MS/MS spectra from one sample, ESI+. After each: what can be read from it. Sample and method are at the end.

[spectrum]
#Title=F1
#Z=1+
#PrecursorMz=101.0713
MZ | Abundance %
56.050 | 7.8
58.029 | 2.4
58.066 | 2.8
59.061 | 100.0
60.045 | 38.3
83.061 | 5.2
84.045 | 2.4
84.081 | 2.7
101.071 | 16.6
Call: Ion formula C4H9N2O+; adduct and structure open. Eluted at 16.4 min.
Peak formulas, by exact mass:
- m/z 56.050 C3H6N+ loss of CH3NO
- m/z 59.061 C2H7N2+ loss of C2H2O
- m/z 60.045 C2H6NO+ loss of C2H3N
- m/z 83.061 C4H7N2+ loss of H2O
- m/z 101.071 C4H9N2O+ (precursor)

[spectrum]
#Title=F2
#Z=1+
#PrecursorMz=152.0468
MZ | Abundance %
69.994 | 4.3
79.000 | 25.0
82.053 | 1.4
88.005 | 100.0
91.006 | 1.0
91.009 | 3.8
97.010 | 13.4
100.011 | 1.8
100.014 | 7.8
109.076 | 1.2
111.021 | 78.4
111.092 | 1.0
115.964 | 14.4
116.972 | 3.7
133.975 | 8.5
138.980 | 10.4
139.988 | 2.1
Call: No confident match or formula. Eluted at 16.5 min.

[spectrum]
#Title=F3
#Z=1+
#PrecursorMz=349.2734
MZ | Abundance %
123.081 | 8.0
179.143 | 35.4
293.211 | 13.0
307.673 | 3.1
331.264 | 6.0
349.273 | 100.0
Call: Ion formula C22H37O3+; adduct and structure open. Eluted at 16.3 min.
Peak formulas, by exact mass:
- m/z 123.081 C8H11O+
- m/z 179.143 C12H19O+ loss of C10H18O2
- m/z 293.211 C18H29O3+ loss of C4H8
- m/z 331.264 C22H35O2+ loss of H2O
- m/z 349.273 C22H37O3+ (precursor)

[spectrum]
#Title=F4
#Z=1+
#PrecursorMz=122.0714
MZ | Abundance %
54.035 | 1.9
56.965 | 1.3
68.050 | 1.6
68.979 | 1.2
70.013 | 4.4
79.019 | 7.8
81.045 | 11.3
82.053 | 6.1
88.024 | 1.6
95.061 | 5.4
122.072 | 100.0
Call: Ion formula C6H8N3+; adduct and structure open. Eluted at 16.4 min.
Peak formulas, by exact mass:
- m/z 54.035 C3H4N+ loss of C3H4N2
- m/z 68.050 C4H6N+ loss of C2H2N2
- m/z 81.045 C4H5N2+ loss of C2H3N
- m/z 95.061 C5H7N2+ loss of HCN
- m/z 122.072 C6H8N3+ (precursor)

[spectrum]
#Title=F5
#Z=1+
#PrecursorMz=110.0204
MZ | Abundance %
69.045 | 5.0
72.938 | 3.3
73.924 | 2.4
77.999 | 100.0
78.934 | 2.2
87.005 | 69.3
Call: Unknown. Eluted at 16.4 min.

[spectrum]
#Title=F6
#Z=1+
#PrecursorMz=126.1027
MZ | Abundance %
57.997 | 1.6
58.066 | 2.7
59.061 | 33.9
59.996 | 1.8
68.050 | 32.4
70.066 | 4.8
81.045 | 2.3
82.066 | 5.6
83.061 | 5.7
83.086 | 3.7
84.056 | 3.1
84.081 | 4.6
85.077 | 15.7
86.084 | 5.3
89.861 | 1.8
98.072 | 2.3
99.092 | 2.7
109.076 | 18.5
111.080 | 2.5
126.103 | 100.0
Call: Ion formula C6H12N3+; adduct and structure open. Eluted at 16.3 min.
Peak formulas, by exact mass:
- m/z 58.066 C3H8N+ loss of C3H4N2
- m/z 59.061 C2H7N2+ loss of C4H5N
- m/z 68.050 C4H6N+ loss of C2H6N2
- m/z 70.066 C4H8N+ loss of C2H4N2
- m/z 81.045 C4H5N2+ loss of C2H7N
- m/z 82.066 C5H8N+ loss of CH4N2
- m/z 83.061 C4H7N2+ loss of C2H5N
- m/z 84.056 C3H6N3+ loss of C3H6
- m/z 84.081 C5H10N+ loss of CH2N2
- m/z 85.077 C4H9N2+ loss of C2H3N
- m/z 98.072 C4H8N3+ loss of C2H4
- m/z 99.092 C5H11N2+ loss of HCN
- m/z 109.076 C6H9N2+ loss of NH3
- m/z 126.103 C6H12N3+ (precursor)

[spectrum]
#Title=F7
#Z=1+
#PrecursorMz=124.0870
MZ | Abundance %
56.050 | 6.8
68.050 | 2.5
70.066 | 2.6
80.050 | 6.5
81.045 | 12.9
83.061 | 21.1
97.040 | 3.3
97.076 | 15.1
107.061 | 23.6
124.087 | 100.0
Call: Ion formula C6H10N3+; adduct and structure open. Eluted at 16.5 min.
Peak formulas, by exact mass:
- m/z 56.050 C3H6N+ loss of C3H4N2
- m/z 68.050 C4H6N+ loss of C2H4N2
- m/z 70.066 C4H8N+ loss of C2H2N2
- m/z 80.050 C5H6N+ loss of CH4N2
- m/z 81.045 C4H5N2+ loss of C2H5N
- m/z 83.061 C4H7N2+ loss of C2H3N
- m/z 97.076 C5H9N2+ loss of HCN
- m/z 107.061 C6H7N2+ loss of NH3
- m/z 124.087 C6H10N3+ (precursor)

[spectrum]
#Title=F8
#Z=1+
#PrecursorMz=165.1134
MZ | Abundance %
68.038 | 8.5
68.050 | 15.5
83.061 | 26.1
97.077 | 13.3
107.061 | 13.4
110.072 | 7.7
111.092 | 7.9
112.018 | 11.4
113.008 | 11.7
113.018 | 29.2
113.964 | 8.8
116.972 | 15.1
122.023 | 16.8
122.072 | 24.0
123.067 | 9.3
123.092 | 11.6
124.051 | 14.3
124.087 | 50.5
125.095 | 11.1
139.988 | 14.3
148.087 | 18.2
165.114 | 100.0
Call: Ion formula C8H13N4+; adduct and structure open. Eluted at 16.4 min.
Peak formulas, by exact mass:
- m/z 68.050 C4H6N+ loss of C4H7N3
- m/z 83.061 C4H7N2+ loss of C4H6N2
- m/z 97.077 C5H9N2+ loss of C3H4N2
- m/z 107.061 C6H7N2+ loss of C2H6N2
- m/z 110.072 C5H8N3+ loss of C3H5N
- m/z 111.092 C6H11N2+ loss of C2H2N2
- m/z 122.072 C6H8N3+ loss of C2H5N
- m/z 123.067 C5H7N4+ loss of C3H6
- m/z 123.092 C7H11N2+ loss of CH2N2
- m/z 124.087 C6H10N3+ loss of C2H3N
- m/z 148.087 C8H10N3+ loss of NH3
- m/z 165.114 C8H13N4+ (precursor)

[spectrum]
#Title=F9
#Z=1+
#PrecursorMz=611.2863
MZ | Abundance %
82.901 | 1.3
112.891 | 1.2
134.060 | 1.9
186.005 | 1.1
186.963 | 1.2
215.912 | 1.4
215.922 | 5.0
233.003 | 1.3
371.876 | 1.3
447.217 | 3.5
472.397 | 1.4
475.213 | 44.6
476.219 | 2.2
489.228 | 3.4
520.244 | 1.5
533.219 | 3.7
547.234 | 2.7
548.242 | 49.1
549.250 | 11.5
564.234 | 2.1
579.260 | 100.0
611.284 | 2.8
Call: Likely formula C35H38N4O6 ([M+H]+, ion C35H39N4O6+). Class: Tetrapyrroles and derivatives. Eluted at 16.5 min.
Structure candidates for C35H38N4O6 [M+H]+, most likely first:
- CCC1c2cc3[nH]c4c(c3C)C(=O)C(C(=O)OC)c4c3nc(cc4[nH]c(cc(n2)C1C)c(C(C)=O)c4C)C(C)C3CCC(=O)O (0.14)
- CCc1c(C)c2[nH]c1=Cc1[nH]c3c(c1C)C(=O)C(C(=O)OC)C3=C1NC(=Cc3[nH]c(c(C=O)c3C)C=2)C(C)C1CCC(=O)OC (0.05)
- something else (0.81)
Peak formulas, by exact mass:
- m/z 548.242 C33H32N4O4+•
- m/z 549.250 C33H33N4O4+ loss of C2H6O2
- m/z 579.260 C34H35N4O5+ loss of CH4O
- m/z 611.284 C35H39N4O6+ (precursor)

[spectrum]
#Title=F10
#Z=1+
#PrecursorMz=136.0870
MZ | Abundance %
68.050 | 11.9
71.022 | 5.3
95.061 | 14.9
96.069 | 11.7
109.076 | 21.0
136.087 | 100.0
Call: Ion formula C7H10N3+; adduct and structure open. Eluted at 16.3 min.
Peak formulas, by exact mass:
- m/z 68.050 C4H6N+ loss of C3H4N2
- m/z 95.061 C5H7N2+ loss of C2H3N
- m/z 109.076 C6H9N2+ loss of HCN
- m/z 136.087 C7H10N3+ (precursor)

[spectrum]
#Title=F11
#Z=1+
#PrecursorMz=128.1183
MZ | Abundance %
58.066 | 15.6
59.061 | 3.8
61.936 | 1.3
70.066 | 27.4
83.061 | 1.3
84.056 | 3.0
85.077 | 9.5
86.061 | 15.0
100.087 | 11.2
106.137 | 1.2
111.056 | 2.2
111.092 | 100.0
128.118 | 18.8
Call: Ion formula C6H14N3+; adduct and structure open. Eluted at 16.4 min.
Structure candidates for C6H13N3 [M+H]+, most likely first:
- (2-methyl-1,4,5,6-tetrahydropyrimidin-6-yl)methanamine, CC1=NCCC(CN)N1 (0.12)
- 3-(3-aminopropylamino)propanenitrile, N#CCCNCCCN (0.06)
- something else (0.82)
Peak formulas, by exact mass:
- m/z 58.066 C3H8N+ loss of C3H6N2
- m/z 70.066 C4H8N+ loss of C2H6N2
- m/z 85.077 C4H9N2+ loss of C2H5N
- m/z 100.087 C4H10N3+ loss of C2H4
- m/z 111.092 C6H11N2+ loss of NH3
- m/z 128.118 C6H14N3+ (precursor)

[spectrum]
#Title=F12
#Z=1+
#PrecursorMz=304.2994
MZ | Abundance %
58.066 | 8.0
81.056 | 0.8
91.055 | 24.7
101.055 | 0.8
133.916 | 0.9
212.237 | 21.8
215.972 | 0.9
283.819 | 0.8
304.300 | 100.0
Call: Benzododecinium, CCCCCCCCCCCC[N+](C)(C)Cc1ccccc1 or a close isomer (C21H38N, [M]+). Eluted at 16.4 min.
Structure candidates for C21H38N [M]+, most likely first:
- Benzododecinium, CCCCCCCCCCCC[N+](C)(C)Cc1ccccc1 (0.96)
- something else (0.04)
Peak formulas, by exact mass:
- m/z 58.066 C3H8N+
- m/z 91.055 C7H7+
- m/z 212.237 C14H30N+ loss of C7H8
- m/z 304.300 C21H38N+ (precursor)

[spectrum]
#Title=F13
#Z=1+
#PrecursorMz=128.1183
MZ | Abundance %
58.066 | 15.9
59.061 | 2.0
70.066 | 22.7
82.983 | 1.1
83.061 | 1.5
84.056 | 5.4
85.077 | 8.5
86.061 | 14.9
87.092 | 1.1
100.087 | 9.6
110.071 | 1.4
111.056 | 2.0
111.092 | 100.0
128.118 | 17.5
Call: Ion formula C6H14N3+; adduct and structure open. Eluted at 16.2 min.
Structure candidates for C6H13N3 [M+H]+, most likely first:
- (2-methyl-1,4,5,6-tetrahydropyrimidin-6-yl)methanamine, CC1=NCCC(CN)N1 (0.12)
- 3-(3-aminopropylamino)propanenitrile, N#CCCNCCCN (0.06)
- something else (0.82)
Peak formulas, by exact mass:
- m/z 58.066 C3H8N+ loss of C3H6N2
- m/z 70.066 C4H8N+ loss of C2H6N2
- m/z 84.056 C3H6N3+ loss of C3H8
- m/z 85.077 C4H9N2+ loss of C2H5N
- m/z 100.087 C4H10N3+ loss of C2H4
- m/z 111.092 C6H11N2+ loss of NH3
- m/z 128.118 C6H14N3+ (precursor)

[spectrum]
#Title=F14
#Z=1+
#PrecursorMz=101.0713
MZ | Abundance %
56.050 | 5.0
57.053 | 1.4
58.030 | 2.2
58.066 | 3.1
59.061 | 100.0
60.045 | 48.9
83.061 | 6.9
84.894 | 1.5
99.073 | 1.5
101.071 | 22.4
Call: Ion formula C4H9N2O+; adduct and structure open. Eluted at 16.2 min.
Peak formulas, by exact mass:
- m/z 56.050 C3H6N+ loss of CH3NO
- m/z 59.061 C2H7N2+ loss of C2H2O
- m/z 60.045 C2H6NO+ loss of C2H3N
- m/z 83.061 C4H7N2+ loss of H2O
- m/z 101.071 C4H9N2O+ (precursor)

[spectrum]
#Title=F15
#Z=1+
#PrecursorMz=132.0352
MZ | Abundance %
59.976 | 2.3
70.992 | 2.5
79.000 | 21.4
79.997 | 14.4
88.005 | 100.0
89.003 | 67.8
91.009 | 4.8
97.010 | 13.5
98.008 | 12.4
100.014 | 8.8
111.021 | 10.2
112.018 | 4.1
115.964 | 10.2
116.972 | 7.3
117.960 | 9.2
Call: Unassigned. Eluted at 16.3 min.

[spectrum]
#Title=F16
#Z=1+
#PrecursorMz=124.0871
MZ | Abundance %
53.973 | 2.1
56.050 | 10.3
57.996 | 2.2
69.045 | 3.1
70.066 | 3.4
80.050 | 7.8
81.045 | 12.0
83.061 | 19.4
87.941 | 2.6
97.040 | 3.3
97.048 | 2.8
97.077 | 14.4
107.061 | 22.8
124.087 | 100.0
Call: Ion formula C6H10N3+; adduct and structure open. Eluted at 16.3 min.
Peak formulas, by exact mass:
- m/z 56.050 C3H6N+ loss of C3H4N2
- m/z 69.045 C3H5N2+ loss of C3H5N
- m/z 70.066 C4H8N+ loss of C2H2N2
- m/z 80.050 C5H6N+ loss of CH4N2
- m/z 81.045 C4H5N2+ loss of C2H5N
- m/z 83.061 C4H7N2+ loss of C2H3N
- m/z 97.077 C5H9N2+ loss of HCN
- m/z 107.061 C6H7N2+ loss of NH3
- m/z 124.087 C6H10N3+ (precursor)

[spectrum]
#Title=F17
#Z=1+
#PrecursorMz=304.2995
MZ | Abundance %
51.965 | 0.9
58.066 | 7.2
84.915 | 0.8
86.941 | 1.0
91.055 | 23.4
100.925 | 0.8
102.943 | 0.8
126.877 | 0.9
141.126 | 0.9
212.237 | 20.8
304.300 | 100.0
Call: Benzododecinium, CCCCCCCCCCCC[N+](C)(C)Cc1ccccc1 or a close isomer (C21H38N, [M]+). Class: Benzene and substituted derivatives. Eluted at 16.5 min.
Structure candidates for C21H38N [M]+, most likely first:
- Benzododecinium, CCCCCCCCCCCC[N+](C)(C)Cc1ccccc1 (0.95)
- something else (0.05)
Peak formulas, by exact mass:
- m/z 58.066 C3H8N+
- m/z 91.055 C7H7+
- m/z 212.237 C14H30N+ loss of C7H8
- m/z 304.300 C21H38N+ (precursor)

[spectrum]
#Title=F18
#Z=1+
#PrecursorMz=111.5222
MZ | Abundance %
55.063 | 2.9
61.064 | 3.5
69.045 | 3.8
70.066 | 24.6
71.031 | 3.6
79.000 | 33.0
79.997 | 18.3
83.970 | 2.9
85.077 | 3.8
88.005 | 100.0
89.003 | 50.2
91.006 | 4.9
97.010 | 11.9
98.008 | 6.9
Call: No confident match or formula. Eluted at 16.2 min.

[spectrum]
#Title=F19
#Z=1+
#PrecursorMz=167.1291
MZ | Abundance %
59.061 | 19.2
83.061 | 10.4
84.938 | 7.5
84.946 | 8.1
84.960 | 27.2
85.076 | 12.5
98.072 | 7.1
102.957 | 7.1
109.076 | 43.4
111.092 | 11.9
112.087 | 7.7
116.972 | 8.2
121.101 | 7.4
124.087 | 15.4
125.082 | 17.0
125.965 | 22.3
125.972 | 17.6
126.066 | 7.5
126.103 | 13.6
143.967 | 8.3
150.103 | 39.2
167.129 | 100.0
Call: Ion formula C8H15N4+; adduct and structure open. Eluted at 16.5 min.
Peak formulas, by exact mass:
- m/z 59.061 C2H7N2+ loss of C6H8N2
- m/z 83.061 C4H7N2+ loss of C4H8N2
- m/z 85.076 C4H9N2+ loss of C4H6N2
- m/z 98.072 C4H8N3+ loss of C4H7N
- m/z 109.076 C6H9N2+ loss of C2H6N2
- m/z 111.092 C6H11N2+ loss of C2H4N2
- m/z 112.087 C5H10N3+ loss of C3H5N
- m/z 124.087 C6H10N3+ loss of C2H5N
- m/z 125.082 C5H9N4+ loss of C3H6
- m/z 126.103 C6H12N3+ loss of C2H3N
- m/z 150.103 C8H12N3+ loss of NH3
- m/z 167.129 C8H15N4+ (precursor)

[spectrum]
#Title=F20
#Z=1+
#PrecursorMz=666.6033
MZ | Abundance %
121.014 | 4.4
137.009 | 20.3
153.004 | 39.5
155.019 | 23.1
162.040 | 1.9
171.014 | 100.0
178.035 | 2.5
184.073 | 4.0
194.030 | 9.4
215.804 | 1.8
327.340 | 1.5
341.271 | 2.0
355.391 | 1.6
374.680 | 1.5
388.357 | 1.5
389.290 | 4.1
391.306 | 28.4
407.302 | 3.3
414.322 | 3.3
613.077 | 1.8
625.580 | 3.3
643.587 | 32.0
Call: Unassigned. Eluted at 16.4 min.

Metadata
Organism: Spodoptera frugiperda fed on Gossypium (cotton)
MS platform: Q Exactive
Preparation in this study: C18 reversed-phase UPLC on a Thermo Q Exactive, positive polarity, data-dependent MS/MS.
Material: larval midgut content
Method: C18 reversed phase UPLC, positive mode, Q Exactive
Project: Massive Cotton pos gutcontent faeces
